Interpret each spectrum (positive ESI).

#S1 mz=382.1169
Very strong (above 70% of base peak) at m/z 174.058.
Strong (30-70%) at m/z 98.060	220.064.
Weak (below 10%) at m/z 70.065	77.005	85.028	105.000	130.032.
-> Ion formula probably C14H24NO9S+. Confidence 0.78. Observed at 1.4 min.
Assigned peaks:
m/z 220.064 C8H14NO4S+
m/z 174.058 C7H12NO2S+
m/z 130.032 C5H8NOS+
m/z 98.060 C5H8NO+
m/z 70.065 C4H8N+

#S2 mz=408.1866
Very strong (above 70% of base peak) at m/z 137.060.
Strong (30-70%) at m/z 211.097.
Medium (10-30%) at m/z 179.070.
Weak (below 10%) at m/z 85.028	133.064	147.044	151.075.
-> C17H30NO10+; most likely C17H26O10 as [M+NH4]+. No structure assigned. Confidence 1.00. Observed at 2.0 min.
Assigned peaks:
m/z 211.097 C11H15O4+
m/z 179.070 C10H11O3+
m/z 147.044 C9H7O2+
m/z 137.060 C8H9O2+
m/z 85.028 C4H5O2+

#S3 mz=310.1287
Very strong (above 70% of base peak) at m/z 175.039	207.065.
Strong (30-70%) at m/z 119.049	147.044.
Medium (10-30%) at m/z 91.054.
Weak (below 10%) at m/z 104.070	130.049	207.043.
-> Composition C15H20NO6+; not identified further. Class: Cinnamic acids and derivatives. Confidence 1.00. Observed at 2.8 min.
Assigned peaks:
m/z 207.065 C11H11O4+
m/z 175.039 C10H7O3+
m/z 147.044 C9H7O2+
m/z 119.049 C8H7O+
m/z 104.070 C4H10NO2+
m/z 91.054 C7H7+

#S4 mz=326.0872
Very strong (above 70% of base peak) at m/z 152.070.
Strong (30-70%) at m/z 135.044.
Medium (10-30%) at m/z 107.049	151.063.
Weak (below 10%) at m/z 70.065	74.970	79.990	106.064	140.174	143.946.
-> Ion formula probably C14H16NO8+. Confidence 0.79. Observed at 2.4 min.
Assigned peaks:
m/z 152.070 C8H10NO2+
m/z 151.063 C8H9NO2+•
m/z 135.044 C8H7O2+
m/z 107.049 C7H7O+
m/z 106.064 C7H8N+
m/z 70.065 C4H8N+

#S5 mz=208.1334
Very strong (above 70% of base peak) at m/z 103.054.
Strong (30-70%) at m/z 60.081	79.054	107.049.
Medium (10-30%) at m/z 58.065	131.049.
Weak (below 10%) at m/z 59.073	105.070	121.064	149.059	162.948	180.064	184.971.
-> Level 2: Phenylalanine betaine | C12H17NO2 | [M+H]+ | C[N+](C)(C)C(Cc1ccccc1)C(=O)[O-]. Compound class: Organic acids and derivatives / Carboxylic acids and derivatives. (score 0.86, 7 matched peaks). Observed at 2.4 min.
Assigned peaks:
m/z 131.049 C9H7O+ loss of C3H11NO
m/z 107.049 C7H7O+
m/z 103.054 C8H7+
m/z 79.054 C6H7+ (*c1ccccc1)
m/z 60.081 C3H10N+ protonated trimethylamine
m/z 58.065 C3H8N+

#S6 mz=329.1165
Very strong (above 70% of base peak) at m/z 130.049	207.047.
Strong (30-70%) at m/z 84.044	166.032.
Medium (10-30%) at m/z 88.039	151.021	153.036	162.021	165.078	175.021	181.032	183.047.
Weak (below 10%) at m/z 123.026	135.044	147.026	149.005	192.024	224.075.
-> C14H21N2O5S+; most likely C14H20N2O5S as [M+H]+. No structure assigned. Class: Carboxylic acids and derivatives. Confidence 0.93. Observed at 2.9 min.
Assigned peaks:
m/z 207.047 C11H11O2S+
m/z 183.047 C9H11O2S+
m/z 181.032 C9H9O2S+
m/z 175.021 C10H7OS+
m/z 166.032 C8H8NOS+
m/z 165.078 C9H11NO2+•
m/z 162.021 C5H8NO3S+
m/z 153.036 C8H9OS+
m/z 151.021 C8H7OS+
m/z 149.005 C8H5OS+
m/z 147.026 C9H7S+
m/z 135.044 C8H7O2+
m/z 130.049 C5H8NO3+
m/z 123.026 C7H7S+
m/z 88.039 C3H6NO2+
m/z 84.044 C4H6NO+

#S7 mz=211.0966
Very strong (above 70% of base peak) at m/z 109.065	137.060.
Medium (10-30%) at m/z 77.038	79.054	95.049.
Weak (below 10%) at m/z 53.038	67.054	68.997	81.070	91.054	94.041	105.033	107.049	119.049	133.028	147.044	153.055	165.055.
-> Composition C11H15O4+; not identified further. Confidence 1.00. Possibly an in-source product of S2. Observed at 2.0 min.
Assigned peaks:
m/z 165.055 C9H9O3+ loss of C2H6O
m/z 147.044 C9H7O2+ loss of C2H8O2
m/z 137.060 C8H9O2+ loss of C3H6O2
m/z 109.065 C7H9O+
m/z 107.049 C7H7O+
m/z 105.033 C7H5O+
m/z 95.049 C6H7O+
m/z 91.054 C7H7+
m/z 81.070 C6H9+
m/z 79.054 C6H7+
m/z 77.038 C6H5+

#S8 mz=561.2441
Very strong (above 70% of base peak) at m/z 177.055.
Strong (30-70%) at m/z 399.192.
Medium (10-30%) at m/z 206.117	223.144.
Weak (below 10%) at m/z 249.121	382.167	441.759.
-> Composition C28H37N2O10+; not identified further. Confidence 0.98. Observed at 3.0 min.
Assigned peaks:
m/z 399.192 C22H27N2O5+
m/z 223.144 C12H19N2O2+
m/z 206.117 C12H16NO2+
m/z 177.055 C10H9O3+

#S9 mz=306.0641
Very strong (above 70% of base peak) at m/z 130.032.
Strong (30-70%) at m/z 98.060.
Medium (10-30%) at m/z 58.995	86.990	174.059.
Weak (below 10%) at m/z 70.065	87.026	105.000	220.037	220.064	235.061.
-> Level 4: C11H15NO7S | [M+H]+. Observed at 2.6 min.
Assigned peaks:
m/z 220.064 C8H14NO4S+ loss of C3H2O3
m/z 174.059 C7H12NO2S+
m/z 130.032 C5H8NOS+
m/z 105.000 C3H5O2S+
m/z 98.060 C5H8NO+
m/z 87.026 C4H7S+
m/z 86.990 C3H3OS+
m/z 70.065 C4H8N+
m/z 58.995 C2H3S+

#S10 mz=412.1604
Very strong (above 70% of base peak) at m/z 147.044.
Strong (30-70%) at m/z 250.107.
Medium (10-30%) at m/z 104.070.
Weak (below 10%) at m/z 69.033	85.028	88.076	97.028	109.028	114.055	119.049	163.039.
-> Composition C19H26NO9+; not identified further. Class: Organooxygen compounds. Confidence 0.96. Observed at 2.9 min.
Assigned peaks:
m/z 250.107 C13H16NO4+
m/z 147.044 C9H7O2+
m/z 104.070 C4H10NO2+
m/z 85.028 C4H5O2+

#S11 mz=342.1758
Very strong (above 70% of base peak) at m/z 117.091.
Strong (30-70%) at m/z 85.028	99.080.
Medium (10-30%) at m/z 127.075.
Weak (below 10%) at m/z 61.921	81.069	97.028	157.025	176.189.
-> C13H28NO9+; most likely C13H24O9 as [M+NH4]+. No structure assigned. Class: Fatty Acyls. Confidence 0.94. Observed at 2.9 min.
Assigned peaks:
m/z 127.075 C7H11O2+
m/z 117.091 C6H13O2+
m/z 99.080 C6H11O+
m/z 97.028 C5H5O2+
m/z 85.028 C4H5O2+
m/z 81.069 C6H9+

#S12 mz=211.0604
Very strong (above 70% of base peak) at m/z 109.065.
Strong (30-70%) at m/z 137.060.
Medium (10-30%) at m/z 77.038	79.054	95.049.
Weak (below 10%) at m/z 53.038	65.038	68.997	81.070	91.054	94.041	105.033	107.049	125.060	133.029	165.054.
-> C10H11O5+; most likely C10H10O5 as [M+H]+. No structure assigned. Confidence 0.98. Observed at 1.9 min.
Assigned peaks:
m/z 165.054 C9H9O3+ loss of CH2O2
m/z 137.060 C8H9O2+ loss of C2H2O3
m/z 109.065 C7H9O+
m/z 105.033 C7H5O+
m/z 95.049 C6H7O+
m/z 91.054 C7H7+
m/z 81.070 C6H9+
m/z 79.054 C6H7+
m/z 77.038 C6H5+

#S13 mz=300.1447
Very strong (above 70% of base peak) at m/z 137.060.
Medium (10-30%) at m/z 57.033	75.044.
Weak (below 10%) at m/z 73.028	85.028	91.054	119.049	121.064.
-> Composition C14H22NO6+; not identified further. Confidence 1.00. Observed at 1.6 min.
Assigned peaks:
m/z 137.060 C8H9O2+
m/z 121.064 C8H9O+
m/z 119.049 C8H7O+
m/z 91.054 C7H7+
m/z 75.044 C3H7O2+
m/z 57.033 C3H5O+

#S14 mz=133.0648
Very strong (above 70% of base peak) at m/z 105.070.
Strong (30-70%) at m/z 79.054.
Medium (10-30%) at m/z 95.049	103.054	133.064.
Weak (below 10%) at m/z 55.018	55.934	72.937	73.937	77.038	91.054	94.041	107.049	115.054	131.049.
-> C9H9O+; most likely C9H8O as [M+H]+. No structure assigned. Confidence 0.70. Observed at 3.0 min.
Assigned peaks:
m/z 133.064 C9H9O+ precursor
m/z 115.054 C9H7+ loss of H2O
m/z 105.070 C8H9+ loss of CO
m/z 103.054 C8H7+ loss of CH2O
m/z 95.049 C6H7O+ loss of C3H2
m/z 91.054 C7H7+ loss of C2H2O
m/z 79.054 C6H7+ loss of C3H2O
m/z 77.038 C6H5+ loss of C3H4O
m/z 55.018 C3H3O+ loss of C6H6
Ranked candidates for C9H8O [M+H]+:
6-methyl-1-benzofuran, Cc1ccc2ccoc2c1, p=4%
4-Methylbenzofuran, Cc1cccc2occc12, p=3%
5-methyl-1-benzofuran, Cc1ccc2occc2c1, p=3%
something else, p=90%

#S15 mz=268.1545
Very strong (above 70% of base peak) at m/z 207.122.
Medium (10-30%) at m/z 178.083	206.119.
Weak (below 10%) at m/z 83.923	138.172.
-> Not annotated. Observed at 2.4 min.

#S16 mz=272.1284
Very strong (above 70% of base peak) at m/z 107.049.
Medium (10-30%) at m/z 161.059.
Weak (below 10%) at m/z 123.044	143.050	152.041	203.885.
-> Composition C16H18NO3+; not identified further. Confidence 1.00. Observed at 2.9 min.
Assigned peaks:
m/z 161.059 C10H9O2+
m/z 143.050 C10H7O+
m/z 123.044 C7H7O2+
m/z 107.049 C7H7O+

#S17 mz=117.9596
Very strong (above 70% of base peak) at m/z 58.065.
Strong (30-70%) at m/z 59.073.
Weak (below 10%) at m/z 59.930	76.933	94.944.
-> No annotation. Observed at 2.2 min.

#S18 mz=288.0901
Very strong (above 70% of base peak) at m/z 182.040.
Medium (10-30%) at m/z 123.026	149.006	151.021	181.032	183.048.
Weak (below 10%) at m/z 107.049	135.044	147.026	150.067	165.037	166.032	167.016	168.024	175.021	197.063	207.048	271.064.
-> Composition C12H18NO5S+; not identified further. Class: Phenols. Confidence 0.91. Observed at 2.6 min.
Assigned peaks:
m/z 271.064 C12H15O5S+ loss of NH3
m/z 207.048 C11H11O2S+ loss of CH7NO3
m/z 197.063 C10H13O2S+ loss of C2H5NO3
m/z 183.048 C9H11O2S+
m/z 182.040 C9H10O2S+•
m/z 181.032 C9H9O2S+
m/z 175.021 C10H7OS+
m/z 167.016 C8H7O2S+
m/z 166.032 C8H8NOS+
m/z 151.021 C8H7OS+
m/z 149.006 C8H5OS+
m/z 135.044 C8H7O2+
m/z 123.026 C7H7S+

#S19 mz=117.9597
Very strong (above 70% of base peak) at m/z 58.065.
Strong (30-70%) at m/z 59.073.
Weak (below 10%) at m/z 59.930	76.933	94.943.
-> No confident match or formula. Observed at 1.8 min.

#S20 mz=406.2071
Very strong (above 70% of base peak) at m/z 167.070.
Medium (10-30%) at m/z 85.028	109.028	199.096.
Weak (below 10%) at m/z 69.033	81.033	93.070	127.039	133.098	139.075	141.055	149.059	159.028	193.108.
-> C18H32NO9+; most likely C18H28O9 as [M+NH4]+. No structure assigned. Confidence 0.87. Observed at 2.9 min.
Assigned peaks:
m/z 199.096 C10H15O4+
m/z 167.070 C9H11O3+
m/z 159.028 C6H7O5+
m/z 149.059 C9H9O2+
m/z 141.055 C7H9O3+
m/z 139.075 C8H11O2+
m/z 127.039 C6H7O3+
m/z 109.028 C6H5O2+
m/z 93.070 C7H9+
m/z 85.028 C4H5O2+
m/z 81.033 C5H5O+
m/z 69.033 C4H5O+

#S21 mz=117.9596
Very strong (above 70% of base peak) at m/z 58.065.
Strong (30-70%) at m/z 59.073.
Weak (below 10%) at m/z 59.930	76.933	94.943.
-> Unknown. Observed at 2.3 min.

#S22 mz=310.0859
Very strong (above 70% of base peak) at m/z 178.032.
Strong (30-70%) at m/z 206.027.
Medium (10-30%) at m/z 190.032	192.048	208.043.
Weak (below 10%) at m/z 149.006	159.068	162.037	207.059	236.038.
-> C13H16N3O4S+; most likely C13H15N3O4S as [M+H]+. No structure assigned. Confidence 0.76. Observed at 3.3 min.
Assigned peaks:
m/z 236.038 C11H10NO3S+ loss of C2H6N2O
m/z 208.043 C10H10NO2S+
m/z 207.059 C10H11N2OS+
m/z 206.027 C10H8NO2S+
m/z 192.048 C10H10NOS+
m/z 190.032 C10H8NOS+
m/z 178.032 C9H8NOS+
m/z 162.037 C9H8NS+
m/z 149.006 C8H5OS+

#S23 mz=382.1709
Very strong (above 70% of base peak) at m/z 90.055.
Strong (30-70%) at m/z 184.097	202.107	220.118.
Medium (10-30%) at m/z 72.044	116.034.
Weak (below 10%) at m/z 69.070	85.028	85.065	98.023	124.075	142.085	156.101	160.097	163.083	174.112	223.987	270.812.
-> Composition C15H28NO10+; not identified further. Class: Fatty Acyls. Confidence 1.00. Observed at 2.3 min.
Assigned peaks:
m/z 220.118 C9H18NO5+
m/z 202.107 C9H16NO4+
m/z 184.097 C9H14NO3+
m/z 124.075 C7H10NO+
m/z 116.034 C4H6NO3+
m/z 98.023 C4H4NO2+
m/z 90.055 C3H8NO2+
m/z 85.065 C5H9O+
m/z 85.028 C4H5O2+
m/z 72.044 C3H6NO+

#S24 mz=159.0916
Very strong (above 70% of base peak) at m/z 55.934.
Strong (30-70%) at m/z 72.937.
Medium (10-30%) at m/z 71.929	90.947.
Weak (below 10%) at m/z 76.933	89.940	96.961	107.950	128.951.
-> Not annotated. Observed at 2.9 min.

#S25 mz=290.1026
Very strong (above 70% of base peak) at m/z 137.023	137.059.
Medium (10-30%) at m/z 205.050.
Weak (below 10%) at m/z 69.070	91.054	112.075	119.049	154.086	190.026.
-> Composition C15H16NO5+; not identified further. Confidence 1.00. Observed at 3.3 min.
Assigned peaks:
m/z 205.050 C11H9O4+ loss of C4H7NO
m/z 137.059 C8H9O2+
m/z 137.023 C7H5O3+
m/z 119.049 C8H7O+
m/z 91.054 C7H7+

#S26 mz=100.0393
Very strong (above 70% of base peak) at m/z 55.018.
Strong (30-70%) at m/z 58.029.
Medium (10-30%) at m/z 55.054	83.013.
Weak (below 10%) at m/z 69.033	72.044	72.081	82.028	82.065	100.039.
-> C4H6NO2+; most likely C4H5NO2 as [M+H]+. No structure assigned. Confidence 0.96. Observed at 2.5 min.
Assigned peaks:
m/z 100.039 C4H6NO2+ precursor
m/z 83.013 C4H3O2+ loss of NH3
m/z 82.028 C4H4NO+ loss of H2O
m/z 58.029 C2H4NO+ loss of C2H2O
m/z 55.018 C3H3O+ loss of CH3NO
Ranked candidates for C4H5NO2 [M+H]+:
Succinimide, O=C1CCC(=O)N1, p=7%
5-iminooxolan-2-one, N=C1CCC(=O)O1, p=7%
tetramic acid, O=C1CC(O)=CN1, p=6%
2-methyl-3-oxoprop-2-enamide, CC(=C=O)C(N)=O, p=3%
something else, p=77%

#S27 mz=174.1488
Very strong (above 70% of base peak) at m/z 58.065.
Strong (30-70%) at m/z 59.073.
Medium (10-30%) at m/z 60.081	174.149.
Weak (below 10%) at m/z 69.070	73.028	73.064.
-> Composition C9H20NO2+; not identified further. Class: Carboxylic acids and derivatives. Confidence 1.00. Observed at 1.6 min.
Assigned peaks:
m/z 174.149 C9H20NO2+ precursor
m/z 73.028 C3H5O2+
m/z 60.081 C3H10N+
m/z 58.065 C3H8N+

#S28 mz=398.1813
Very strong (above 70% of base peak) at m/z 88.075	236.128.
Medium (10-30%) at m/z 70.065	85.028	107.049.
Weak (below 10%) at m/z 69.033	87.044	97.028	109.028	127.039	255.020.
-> C19H28NO8+; most likely C19H27NO8 as [M+H]+. No structure assigned. Confidence 0.92. Observed at 3.3 min.
Assigned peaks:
m/z 236.128 C13H18NO3+
m/z 107.049 C7H7O+
m/z 97.028 C5H5O2+
m/z 88.075 C4H10NO+
m/z 85.028 C4H5O2+
m/z 70.065 C4H8N+
m/z 69.033 C4H5O+

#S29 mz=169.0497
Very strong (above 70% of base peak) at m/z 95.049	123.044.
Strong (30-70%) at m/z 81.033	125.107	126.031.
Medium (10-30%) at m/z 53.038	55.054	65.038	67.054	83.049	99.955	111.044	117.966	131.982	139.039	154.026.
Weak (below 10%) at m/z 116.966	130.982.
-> Composition C8H9O4+; not identified further. Confidence 1.00. Observed at 2.7 min.
Assigned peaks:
m/z 154.026 C7H6O4+•
m/z 139.039 C7H7O3+ loss of CH2O
m/z 126.031 C6H6O3+•
m/z 123.044 C7H7O2+ loss of CH2O2
m/z 111.044 C6H7O2+ loss of C2H2O2
m/z 95.049 C6H7O+ loss of C2H2O3
m/z 83.049 C5H7O+ loss of C3H2O3
m/z 81.033 C5H5O+ loss of C3H4O3
m/z 67.054 C5H7+
m/z 65.038 C5H5+
m/z 55.054 C4H7+
m/z 53.038 C4H5+

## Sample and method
Organism or sample type: Piper
Mass spectrometer: Orbitrap ID-X
Preparation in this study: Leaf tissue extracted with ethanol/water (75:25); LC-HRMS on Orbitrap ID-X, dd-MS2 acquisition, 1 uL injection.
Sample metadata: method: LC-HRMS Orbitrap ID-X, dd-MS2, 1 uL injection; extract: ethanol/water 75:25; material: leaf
Study: Piper Plants LC-HRMS Screening
Accession: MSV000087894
